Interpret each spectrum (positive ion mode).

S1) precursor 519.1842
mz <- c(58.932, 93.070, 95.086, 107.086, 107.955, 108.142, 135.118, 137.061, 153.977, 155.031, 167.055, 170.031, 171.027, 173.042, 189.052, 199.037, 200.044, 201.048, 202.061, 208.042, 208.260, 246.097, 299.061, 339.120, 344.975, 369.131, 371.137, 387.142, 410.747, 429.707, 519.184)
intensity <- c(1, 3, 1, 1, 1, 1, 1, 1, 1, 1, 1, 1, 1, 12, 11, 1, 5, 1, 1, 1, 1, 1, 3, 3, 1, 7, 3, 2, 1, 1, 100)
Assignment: Ion C24H32NaO11+, likely [M+Na]+ of C24H32O11; structure open. Observed at 4.2 min.
Annotated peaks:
  m/z 93.070 C7H9+
  m/z 95.086 C7H11+
  m/z 107.086 C8H11+
  m/z 137.061 C8H9O2+
  m/z 155.031 C5H8NaO4+
  m/z 167.055 C5H11O6+
  m/z 171.027 C5H8NaO5+
  m/z 173.042 C5H10NaO5+
  m/z 189.052 C9H10NaO3+
  m/z 199.037 C10H8NaO3+
  m/z 200.044 C10H9NaO3+•
  m/z 299.061 C9H15O11+
  m/z 339.120 C18H20NaO5+
  m/z 369.131 C19H22NaO6+
  m/z 387.142 C19H24NaO7+
  m/z 519.184 C24H32NaO11+ (precursor)
Structure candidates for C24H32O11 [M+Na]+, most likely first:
  COc1cc(C(OC2OCC(O)C(O)C2O)C(CO)Oc2ccc(CCCO)cc2O)ccc1O (in silico) (19%)
  COc1cc(C(O)C(CO)Oc2ccc(CCCO)cc2O)ccc1OC1OCC(O)C(O)C1O (6%)
  not listed (75%)

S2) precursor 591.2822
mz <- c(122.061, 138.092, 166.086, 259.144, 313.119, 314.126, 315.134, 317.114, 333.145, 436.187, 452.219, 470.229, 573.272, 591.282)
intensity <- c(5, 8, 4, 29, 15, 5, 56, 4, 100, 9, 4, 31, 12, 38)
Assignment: Ion C32H39N4O7+, likely [M+H]+ of C32H38N4O7; structure open. Observed at 5.2 min.
Annotated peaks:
  m/z 122.061 C7H8NO+
  m/z 138.092 C8H12NO+
  m/z 166.086 C9H12NO2+
  m/z 259.144 C15H19N2O2+
  m/z 313.119 C17H17N2O4+
  m/z 315.134 C17H19N2O4+
  m/z 317.114 C16H17N2O5+
  m/z 333.145 C17H21N2O5+
  m/z 436.187 C24H26N3O5+
  m/z 452.219 C25H30N3O5+
  m/z 470.229 C25H32N3O6+
  m/z 573.272 C32H37N4O6+ loss of H2O
  m/z 591.282 C32H39N4O7+ (precursor)

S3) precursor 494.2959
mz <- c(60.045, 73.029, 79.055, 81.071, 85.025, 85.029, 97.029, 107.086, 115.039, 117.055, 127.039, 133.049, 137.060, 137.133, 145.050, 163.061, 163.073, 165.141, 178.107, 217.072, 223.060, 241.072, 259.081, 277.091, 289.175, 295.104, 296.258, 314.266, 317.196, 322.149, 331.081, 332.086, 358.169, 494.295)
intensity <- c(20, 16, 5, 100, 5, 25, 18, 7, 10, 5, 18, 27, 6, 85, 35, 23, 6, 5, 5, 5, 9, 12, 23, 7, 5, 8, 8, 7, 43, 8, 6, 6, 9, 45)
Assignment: Composition C23H44NO10+; not identified further. Observed at 5.1 min.
Annotated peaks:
  m/z 73.029 C3H5O2+
  m/z 79.055 C6H7+
  m/z 81.071 C6H9+
  m/z 85.029 C4H5O2+
  m/z 97.029 C5H5O2+
  m/z 107.086 C8H11+
  m/z 115.039 C5H7O3+
  m/z 117.055 C5H9O3+
  m/z 127.039 C6H7O3+
  m/z 133.049 C5H9O4+
  m/z 137.060 C8H9O2+
  m/z 137.133 C10H17+
  m/z 145.050 C6H9O4+
  m/z 163.061 C6H11O5+
  m/z 178.107 C7H16NO4+
  m/z 223.060 C11H11O5+
  m/z 241.072 C11H13O6+
  m/z 259.081 C11H15O7+
  m/z 277.091 C11H17O8+
  m/z 295.104 C11H19O9+
  m/z 296.258 C18H34NO2+
  m/z 317.196 C16H29O6+
  m/z 322.149 C13H24NO8+
  m/z 494.295 C23H44NO10+ (precursor)

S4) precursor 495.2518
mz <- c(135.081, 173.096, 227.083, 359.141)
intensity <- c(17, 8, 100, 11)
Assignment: Ion C27H40ClO6+, likely [M+H]+ of C27H39ClO6; structure open. Likely class: Benzene and substituted derivatives. Observed at 8.0 min.
Annotated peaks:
  m/z 135.081 C9H11O+
  m/z 173.096 C12H13O+
  m/z 227.083 C12H16ClO2+
Structure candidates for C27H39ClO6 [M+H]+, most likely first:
  CCCCOCCOCC(O)COc1ccc(C(C)(C)c2ccc(OCC(O)CCl)cc2)cc1 (in silico) (22%)
  not listed (78%)

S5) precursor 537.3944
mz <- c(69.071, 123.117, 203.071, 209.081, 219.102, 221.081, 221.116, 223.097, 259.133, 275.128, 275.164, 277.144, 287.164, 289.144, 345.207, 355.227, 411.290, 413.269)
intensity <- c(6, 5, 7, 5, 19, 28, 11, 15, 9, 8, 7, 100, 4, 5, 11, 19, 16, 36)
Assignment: Composition C35H53O4+; not identified further. Likely class: Prenol lipids. Observed at 8.2 min.
Annotated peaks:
  m/z 69.071 C5H9+
  m/z 123.117 C9H15+
  m/z 203.071 C12H11O3+
  m/z 209.081 C11H13O4+
  m/z 219.102 C13H15O3+
  m/z 221.081 C12H13O4+
  m/z 223.097 C12H15O4+
  m/z 259.133 C16H19O3+
  m/z 275.128 C16H19O4+
  m/z 275.164 C17H23O3+
  m/z 277.144 C16H21O4+
  m/z 287.164 C18H23O3+
  m/z 289.144 C17H21O4+
  m/z 345.207 C21H29O4+
  m/z 355.227 C23H31O3+
  m/z 411.290 C27H39O3+
  m/z 413.269 C26H37O4+

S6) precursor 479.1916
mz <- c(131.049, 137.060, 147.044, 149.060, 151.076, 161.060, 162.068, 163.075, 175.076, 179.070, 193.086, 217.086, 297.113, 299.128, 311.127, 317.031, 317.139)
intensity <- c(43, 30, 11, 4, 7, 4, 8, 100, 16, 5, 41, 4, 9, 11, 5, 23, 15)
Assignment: Composition C24H31O10+; not identified further. Observed at 3.9 min.
Annotated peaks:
  m/z 131.049 C9H7O+
  m/z 137.060 C8H9O2+
  m/z 147.044 C9H7O2+
  m/z 149.060 C9H9O2+
  m/z 151.076 C9H11O2+
  m/z 161.060 C10H9O2+
  m/z 163.075 C10H11O2+
  m/z 175.076 C11H11O2+
  m/z 179.070 C10H11O3+
  m/z 193.086 C11H13O3+
  m/z 217.086 C13H13O3+
  m/z 297.113 C18H17O4+
  m/z 299.128 C18H19O4+
  m/z 311.127 C19H19O4+
  m/z 317.139 C18H21O5+

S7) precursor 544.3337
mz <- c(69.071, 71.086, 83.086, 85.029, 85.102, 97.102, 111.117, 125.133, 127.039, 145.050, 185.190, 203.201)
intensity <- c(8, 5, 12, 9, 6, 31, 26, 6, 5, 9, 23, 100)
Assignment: Ion C24H50NO12+, likely [M+NH4]+ of C24H46O12; structure open. Likely class: Fatty Acyls. Observed at 4.9 min.
Annotated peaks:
  m/z 69.071 C5H9+
  m/z 71.086 C5H11+
  m/z 83.086 C6H11+
  m/z 85.029 C4H5O2+
  m/z 85.102 C6H13+
  m/z 97.102 C7H13+
  m/z 111.117 C8H15+
  m/z 125.133 C9H17+
  m/z 127.039 C6H7O3+
  m/z 145.050 C6H9O4+
  m/z 185.190 C12H25O+
  m/z 203.201 C12H27O2+

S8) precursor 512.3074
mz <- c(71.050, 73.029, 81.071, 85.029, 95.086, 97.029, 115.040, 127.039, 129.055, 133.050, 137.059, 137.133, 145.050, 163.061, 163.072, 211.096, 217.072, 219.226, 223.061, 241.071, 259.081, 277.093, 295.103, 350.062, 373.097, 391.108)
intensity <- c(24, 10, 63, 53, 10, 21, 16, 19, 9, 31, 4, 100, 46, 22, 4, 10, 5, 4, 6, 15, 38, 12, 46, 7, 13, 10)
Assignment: Ion C23H46NO11+, likely [M+NH4]+ of C23H42O11; structure open. Observed at 4.2 min.
Annotated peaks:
  m/z 71.050 C4H7O+
  m/z 73.029 C3H5O2+
  m/z 81.071 C6H9+
  m/z 85.029 C4H5O2+
  m/z 95.086 C7H11+
  m/z 97.029 C5H5O2+
  m/z 115.040 C5H7O3+
  m/z 127.039 C6H7O3+
  m/z 129.055 C6H9O3+
  m/z 133.050 C5H9O4+
  m/z 137.059 C8H9O2+
  m/z 137.133 C10H17+
  m/z 145.050 C6H9O4+
  m/z 163.061 C6H11O5+
  m/z 211.096 C11H15O4+
  m/z 217.072 C9H13O6+
  m/z 223.061 C11H11O5+
  m/z 241.071 C11H13O6+
  m/z 259.081 C11H15O7+
  m/z 277.093 C11H17O8+
  m/z 295.103 C11H19O9+

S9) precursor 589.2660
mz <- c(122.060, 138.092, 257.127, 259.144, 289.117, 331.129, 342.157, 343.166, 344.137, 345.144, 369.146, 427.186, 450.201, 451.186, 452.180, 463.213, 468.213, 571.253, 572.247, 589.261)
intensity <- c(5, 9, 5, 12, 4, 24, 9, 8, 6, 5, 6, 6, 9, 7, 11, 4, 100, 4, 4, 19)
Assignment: Ion C32H37N4O7+, likely [M+H]+ of C32H36N4O7; structure open. Observed at 5.3 min.
Annotated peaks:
  m/z 122.060 C7H8NO+
  m/z 138.092 C8H12NO+
  m/z 257.127 C15H17N2O2+
  m/z 259.144 C15H19N2O2+
  m/z 289.117 C15H17N2O4+
  m/z 331.129 C17H19N2O5+
  m/z 343.166 C19H23N2O4+
  m/z 345.144 C18H21N2O5+
  m/z 369.146 C20H21N2O5+
  m/z 427.186 C23H27N2O6+
  m/z 450.201 C25H28N3O5+
  m/z 451.186 C25H27N2O6+
  m/z 452.180 C24H26N3O6+
  m/z 468.213 C25H30N3O6+
  m/z 571.253 C32H35N4O6+ loss of H2O
  m/z 589.261 C32H37N4O7+ (precursor)

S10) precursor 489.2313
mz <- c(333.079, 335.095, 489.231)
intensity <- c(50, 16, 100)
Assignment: Ion C21H38NaO11+, likely [M+Na]+ of C21H38O11; structure open. Likely class: Fatty Acyls. Observed at 4.1 min.
Annotated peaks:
  m/z 333.079 C11H18NaO10+
  m/z 335.095 C11H20NaO10+
  m/z 489.231 C21H38NaO11+ (precursor)

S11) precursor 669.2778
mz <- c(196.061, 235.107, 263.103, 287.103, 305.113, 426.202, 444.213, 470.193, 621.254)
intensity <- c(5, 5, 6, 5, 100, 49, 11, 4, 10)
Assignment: Level 4: C36H39F3N2O7 | [M+H]+. Observed at 4.5 min.
Annotated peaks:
  m/z 235.107 C12H15N2O3+
  m/z 444.213 C29H28F2NO+

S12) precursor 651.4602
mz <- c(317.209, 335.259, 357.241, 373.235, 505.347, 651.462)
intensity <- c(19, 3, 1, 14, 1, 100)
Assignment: Ion C39H64NaO6+, likely [M+Na]+ of C39H64O6; structure open. Observed at 7.8 min.
Annotated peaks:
  m/z 317.209 C18H30NaO3+
  m/z 335.259 C21H35O3+
  m/z 373.235 C21H34NaO4+
  m/z 651.462 C39H64NaO6+ (precursor)

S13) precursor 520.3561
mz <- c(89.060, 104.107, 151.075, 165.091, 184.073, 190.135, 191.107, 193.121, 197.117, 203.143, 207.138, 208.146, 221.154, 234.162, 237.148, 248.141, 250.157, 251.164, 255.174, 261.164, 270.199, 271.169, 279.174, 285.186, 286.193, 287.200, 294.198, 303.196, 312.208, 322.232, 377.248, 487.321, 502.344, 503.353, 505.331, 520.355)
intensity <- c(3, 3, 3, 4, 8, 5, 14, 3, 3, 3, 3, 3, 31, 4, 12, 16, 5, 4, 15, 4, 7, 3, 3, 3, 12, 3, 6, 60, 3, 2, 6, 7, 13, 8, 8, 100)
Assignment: Level 4: C30H51NO4P+. Observed at 8.0 min.
Annotated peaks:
  m/z 104.107 C5H14NO+
  m/z 184.073 C5H15NO4P+
  m/z 203.143 C14H19O+
  m/z 248.141 C11H23NO3P+
  m/z 250.157 C11H25NO3P+
  m/z 255.174 C18H23O+
  m/z 261.164 C20H21+
  m/z 279.174 C20H23O+
  m/z 487.321 C29H46NO3P+•
  m/z 502.344 C30H49NO3P+ loss of H2O
  m/z 503.353 C30H50NO3P+•
  m/z 505.331 C29H48NO4P+•
  m/z 520.355 C30H51NO4P+ (precursor)

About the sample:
Organism: Juniperus communis
MS platform: Orbitrap Fusion
Sample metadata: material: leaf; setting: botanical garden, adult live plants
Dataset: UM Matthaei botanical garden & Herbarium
Keywords: Plant peptides
